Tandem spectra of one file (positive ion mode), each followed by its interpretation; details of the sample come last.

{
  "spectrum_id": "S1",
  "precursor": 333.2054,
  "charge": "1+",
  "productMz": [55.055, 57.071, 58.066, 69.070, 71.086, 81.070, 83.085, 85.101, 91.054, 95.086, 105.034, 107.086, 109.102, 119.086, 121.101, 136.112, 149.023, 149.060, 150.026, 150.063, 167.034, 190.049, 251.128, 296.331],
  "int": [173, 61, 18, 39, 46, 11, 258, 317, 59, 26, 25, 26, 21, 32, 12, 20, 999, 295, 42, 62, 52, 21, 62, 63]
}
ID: C20H29O4+; most likely C20H28O4 as [M+H]+. No structure assigned. Likely class: Benzene and substituted derivatives. Estimated probability 0.97. RT 6.6 min.
Annotated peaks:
  m/z 251.128 C14H19O4+ (C6H10 lost)
  m/z 167.034 C8H7O4+
  m/z 149.060 C9H9O2+
  m/z 149.023 C8H5O3+
  m/z 91.054 C7H7+
  m/z 85.101 C6H13+
  m/z 83.085 C6H11+
  m/z 71.086 C5H11+
  m/z 57.071 C4H9+
  m/z 55.055 C4H7+

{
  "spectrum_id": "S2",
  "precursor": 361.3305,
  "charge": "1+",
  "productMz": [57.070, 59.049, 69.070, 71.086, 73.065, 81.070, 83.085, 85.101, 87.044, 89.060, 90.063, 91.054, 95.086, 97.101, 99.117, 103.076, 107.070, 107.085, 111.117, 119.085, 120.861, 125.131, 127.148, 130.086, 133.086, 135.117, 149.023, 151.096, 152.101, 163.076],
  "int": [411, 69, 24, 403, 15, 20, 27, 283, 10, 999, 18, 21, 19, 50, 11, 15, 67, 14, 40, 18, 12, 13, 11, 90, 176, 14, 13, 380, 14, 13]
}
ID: The ion is C21H45O4+. Likely class: Organooxygen compounds. Estimated probability 0.99. RT 8.5 min.
Annotated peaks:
  m/z 151.096 C6H15O4+
  m/z 111.117 C8H15+
  m/z 107.070 C4H11O3+
  m/z 97.101 C7H13+
  m/z 85.101 C6H13+
  m/z 71.086 C5H11+
  m/z 59.049 C3H7O+
  m/z 57.070 C4H9+

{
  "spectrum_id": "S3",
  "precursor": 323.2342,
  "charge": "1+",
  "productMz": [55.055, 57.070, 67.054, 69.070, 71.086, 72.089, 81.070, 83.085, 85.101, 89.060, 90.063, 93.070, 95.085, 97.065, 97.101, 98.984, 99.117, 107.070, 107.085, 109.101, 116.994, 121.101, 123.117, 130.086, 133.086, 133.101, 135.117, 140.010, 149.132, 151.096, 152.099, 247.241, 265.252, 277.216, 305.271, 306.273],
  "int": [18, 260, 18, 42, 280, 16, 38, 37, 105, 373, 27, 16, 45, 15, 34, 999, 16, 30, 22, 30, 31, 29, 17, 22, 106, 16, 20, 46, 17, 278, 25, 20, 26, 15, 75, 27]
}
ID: C16H36O4P+; most likely C16H35O4P as [M+H]+. No structure assigned. Likely class: Organic phosphoric acids and derivatives. Estimated probability 0.92. RT 7.0 min.
Annotated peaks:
  m/z 98.984 H4O4P+
  m/z 95.085 C7H11+
  m/z 85.101 C6H13+
  m/z 71.086 C5H11+
  m/z 69.070 C5H9+
  m/z 57.070 C4H9+
Chance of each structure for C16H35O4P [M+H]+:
  Bis(2-ethylhexyl) phosphate, CCCCC(CC)COP(=O)(O)OCC(CC)CCCC: 30%
  dioctyl hydrogen phosphate, CCCCCCCCOP(=O)(O)OCCCCCCCC: 4%
  bis(6-methylheptyl) hydrogen phosphate, CC(C)CCCCCOP(=O)(O)OCCCCCC(C)C: 3%
  something else: 63%

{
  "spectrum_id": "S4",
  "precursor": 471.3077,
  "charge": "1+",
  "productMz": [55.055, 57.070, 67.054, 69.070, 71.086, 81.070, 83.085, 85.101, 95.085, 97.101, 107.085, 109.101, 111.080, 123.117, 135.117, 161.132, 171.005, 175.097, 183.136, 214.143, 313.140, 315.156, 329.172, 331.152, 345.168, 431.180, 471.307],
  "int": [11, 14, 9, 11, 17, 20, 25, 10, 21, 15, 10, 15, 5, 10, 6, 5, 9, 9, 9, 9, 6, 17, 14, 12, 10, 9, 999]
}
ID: C27H44NaO5+; most likely C27H44O5 as [M+Na]+. No structure assigned. Estimated probability 0.96. RT 8.3 min.
Annotated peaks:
  m/z 471.307 C27H44NaO5+ (precursor)
  m/z 331.152 C17H24NaO5+
  m/z 329.172 C18H26NaO4+
  m/z 315.156 C17H24NaO4+
  m/z 313.140 C17H22NaO4+
  m/z 183.136 C9H20NaO2+
  m/z 175.097 C8H15O4+
  m/z 161.132 C12H17+
  m/z 135.117 C10H15+
  m/z 123.117 C9H15+
  m/z 111.080 C7H11O+
  m/z 109.101 C8H13+
  m/z 107.085 C8H11+
  m/z 97.101 C7H13+
  m/z 95.085 C7H11+
  m/z 85.101 C6H13+
  m/z 83.085 C6H11+
  m/z 81.070 C6H9+
  m/z 71.086 C5H11+
  m/z 69.070 C5H9+
  m/z 67.054 C5H7+
  m/z 57.070 C4H9+
  m/z 55.055 C4H7+

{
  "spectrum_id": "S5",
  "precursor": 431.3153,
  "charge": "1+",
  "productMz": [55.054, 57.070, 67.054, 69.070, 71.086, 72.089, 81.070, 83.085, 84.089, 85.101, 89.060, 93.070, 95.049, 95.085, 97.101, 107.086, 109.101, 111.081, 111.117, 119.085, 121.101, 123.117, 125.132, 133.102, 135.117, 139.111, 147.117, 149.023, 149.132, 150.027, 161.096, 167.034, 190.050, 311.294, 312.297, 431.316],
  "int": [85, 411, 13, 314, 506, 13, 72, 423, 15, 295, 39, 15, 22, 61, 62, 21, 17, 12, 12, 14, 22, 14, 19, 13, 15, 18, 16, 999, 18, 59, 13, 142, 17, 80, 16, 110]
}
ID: The ion is C27H43O4+. Likely class: Benzene and substituted derivatives. Estimated probability 0.99. RT 8.3 min.
Annotated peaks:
  m/z 431.316 C27H43O4+ (precursor)
  m/z 311.294 C20H39O2+
  m/z 167.034 C8H7O4+
  m/z 149.023 C8H5O3+
  m/z 97.101 C7H13+
  m/z 95.085 C7H11+
  m/z 85.101 C6H13+
  m/z 83.085 C6H11+
  m/z 81.070 C6H9+
  m/z 71.086 C5H11+
  m/z 69.070 C5H9+
  m/z 57.070 C4H9+
  m/z 55.054 C4H7+

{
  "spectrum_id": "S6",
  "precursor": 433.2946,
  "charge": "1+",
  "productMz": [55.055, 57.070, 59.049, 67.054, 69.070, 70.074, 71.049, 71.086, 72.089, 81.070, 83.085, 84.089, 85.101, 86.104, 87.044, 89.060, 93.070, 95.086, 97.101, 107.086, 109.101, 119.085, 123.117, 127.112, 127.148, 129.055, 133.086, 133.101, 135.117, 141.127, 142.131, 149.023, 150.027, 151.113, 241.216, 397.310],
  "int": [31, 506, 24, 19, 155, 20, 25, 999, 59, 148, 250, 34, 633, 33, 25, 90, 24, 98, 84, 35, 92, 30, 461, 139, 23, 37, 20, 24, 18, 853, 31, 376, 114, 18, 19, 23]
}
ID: The ion is C26H41O5+. Likely class: Benzene and substituted derivatives. Estimated probability 0.98. RT 8.3 min.
Annotated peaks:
  m/z 149.023 C8H5O3+
  m/z 141.127 C9H17O+
  m/z 127.112 C8H15O+
  m/z 123.117 C9H15+
  m/z 109.101 C8H13+
  m/z 97.101 C7H13+
  m/z 95.086 C7H11+
  m/z 85.101 C6H13+
  m/z 83.085 C6H11+
  m/z 81.070 C6H9+
  m/z 71.086 C5H11+
  m/z 69.070 C5H9+
  m/z 57.070 C4H9+

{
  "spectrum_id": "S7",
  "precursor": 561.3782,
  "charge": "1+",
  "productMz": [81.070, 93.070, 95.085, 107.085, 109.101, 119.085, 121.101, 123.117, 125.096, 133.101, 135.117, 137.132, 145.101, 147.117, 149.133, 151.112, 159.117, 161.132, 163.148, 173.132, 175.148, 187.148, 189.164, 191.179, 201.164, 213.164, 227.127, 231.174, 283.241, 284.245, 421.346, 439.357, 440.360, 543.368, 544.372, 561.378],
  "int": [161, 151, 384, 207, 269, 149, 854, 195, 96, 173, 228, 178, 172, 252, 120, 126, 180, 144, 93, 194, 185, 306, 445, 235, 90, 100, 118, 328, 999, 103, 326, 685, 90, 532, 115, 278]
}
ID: The ion is C33H53O7+. Estimated probability 0.93. RT 7.7 min.
Annotated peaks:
  m/z 561.378 C33H53O7+ (precursor)
  m/z 543.368 C33H51O6+ (H2O lost)
  m/z 439.357 C30H47O2+
  m/z 421.346 C30H45O+
  m/z 283.241 C21H31+
  m/z 231.174 C16H23O+
  m/z 227.127 C12H19O4+
  m/z 213.164 C16H21+
  m/z 201.164 C15H21+
  m/z 191.179 C14H23+
  m/z 189.164 C14H21+
  m/z 187.148 C14H19+
  m/z 175.148 C13H19+
  m/z 173.132 C13H17+
  m/z 163.148 C12H19+
  m/z 161.132 C12H17+
  m/z 159.117 C12H15+
  m/z 151.112 C10H15O+
  m/z 149.133 C11H17+
  m/z 147.117 C11H15+
  m/z 145.101 C11H13+
  m/z 137.132 C10H17+
  m/z 135.117 C10H15+
  m/z 133.101 C10H13+
  m/z 125.096 C8H13O+
  m/z 123.117 C9H15+
  m/z 121.101 C9H13+
  m/z 119.085 C9H11+
  m/z 109.101 C8H13+
  m/z 107.085 C8H11+
  m/z 95.085 C7H11+
  m/z 93.070 C7H9+
  m/z 81.070 C6H9+

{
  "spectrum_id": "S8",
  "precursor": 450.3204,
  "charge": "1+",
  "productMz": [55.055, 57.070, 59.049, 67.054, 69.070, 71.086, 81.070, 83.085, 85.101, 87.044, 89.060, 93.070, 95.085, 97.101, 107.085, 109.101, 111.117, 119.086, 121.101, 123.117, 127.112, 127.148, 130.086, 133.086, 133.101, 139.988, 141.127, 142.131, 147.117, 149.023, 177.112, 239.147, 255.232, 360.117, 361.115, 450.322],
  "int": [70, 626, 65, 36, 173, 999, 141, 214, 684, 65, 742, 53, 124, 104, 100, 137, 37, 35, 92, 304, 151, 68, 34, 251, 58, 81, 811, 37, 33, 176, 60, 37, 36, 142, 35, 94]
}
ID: The ion is C26H44NO5+. Estimated probability 0.98. RT 8.3 min.
Annotated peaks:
  m/z 450.322 C26H44NO5+ (precursor)
  m/z 149.023 C8H5O3+
  m/z 141.127 C9H17O+
  m/z 133.101 C10H13+
  m/z 127.148 C9H19+
  m/z 127.112 C8H15O+
  m/z 123.117 C9H15+
  m/z 121.101 C9H13+
  m/z 109.101 C8H13+
  m/z 107.085 C8H11+
  m/z 97.101 C7H13+
  m/z 95.085 C7H11+
  m/z 93.070 C7H9+
  m/z 87.044 C4H7O2+
  m/z 85.101 C6H13+
  m/z 83.085 C6H11+
  m/z 81.070 C6H9+
  m/z 71.086 C5H11+
  m/z 69.070 C5H9+
  m/z 59.049 C3H7O+
  m/z 57.070 C4H9+
  m/z 55.055 C4H7+

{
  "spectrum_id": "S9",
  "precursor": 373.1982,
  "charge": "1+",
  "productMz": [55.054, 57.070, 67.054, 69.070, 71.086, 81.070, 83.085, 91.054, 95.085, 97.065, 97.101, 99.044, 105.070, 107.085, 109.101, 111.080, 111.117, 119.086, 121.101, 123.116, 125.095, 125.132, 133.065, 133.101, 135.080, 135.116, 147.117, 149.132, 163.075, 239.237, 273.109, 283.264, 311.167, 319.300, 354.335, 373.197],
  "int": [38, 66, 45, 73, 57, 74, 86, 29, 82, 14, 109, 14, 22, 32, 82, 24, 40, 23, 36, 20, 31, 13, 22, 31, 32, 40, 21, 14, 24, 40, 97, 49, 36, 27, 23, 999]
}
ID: C20H30NaO5+; most likely C20H30O5 as [M+Na]+. No structure assigned. Estimated probability 0.91. RT 6.6 min.
Annotated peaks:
  m/z 373.197 C20H30NaO5+ (precursor)
  m/z 273.109 C14H18NaO4+
  m/z 163.075 C10H11O2+
  m/z 149.132 C11H17+
  m/z 147.117 C11H15+
  m/z 135.116 C10H15+
  m/z 135.080 C9H11O+
  m/z 133.101 C10H13+
  m/z 133.065 C9H9O+
  m/z 125.132 C9H17+
  m/z 125.095 C8H13O+
  m/z 123.116 C9H15+
  m/z 121.101 C9H13+
  m/z 119.086 C9H11+
  m/z 111.117 C8H15+
  m/z 111.080 C7H11O+
  m/z 109.101 C8H13+
  m/z 107.085 C8H11+
  m/z 105.070 C8H9+
  m/z 99.044 C5H7O2+
  m/z 97.101 C7H13+
  m/z 97.065 C6H9O+
  m/z 95.085 C7H11+
  m/z 91.054 C7H7+
  m/z 83.085 C6H11+
  m/z 81.070 C6H9+
  m/z 71.086 C5H11+
  m/z 69.070 C5H9+
  m/z 67.054 C5H7+
  m/z 57.070 C4H9+
  m/z 55.054 C4H7+

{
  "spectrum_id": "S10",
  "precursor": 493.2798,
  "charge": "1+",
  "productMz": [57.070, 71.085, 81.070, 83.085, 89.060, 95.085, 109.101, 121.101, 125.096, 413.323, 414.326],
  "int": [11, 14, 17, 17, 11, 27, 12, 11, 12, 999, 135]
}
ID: C22H46NaO8S+; most likely C22H46O8S as [M+Na]+. No structure assigned. Estimated probability 0.93. RT 7.6 min.
Annotated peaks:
  m/z 413.323 C22H46NaO5+ (SO3 lost)

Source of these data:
Source given for the study: built environment
Mass spectrometer: Q Exactive
Preparation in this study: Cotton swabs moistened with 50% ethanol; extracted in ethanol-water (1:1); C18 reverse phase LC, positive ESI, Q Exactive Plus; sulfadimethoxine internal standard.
Material: cloth surface swab
Setting: research building
Surface location: floor_office
Extract: 50% ethanol
Method: C18 positive ESI Q Exactive Plus
Data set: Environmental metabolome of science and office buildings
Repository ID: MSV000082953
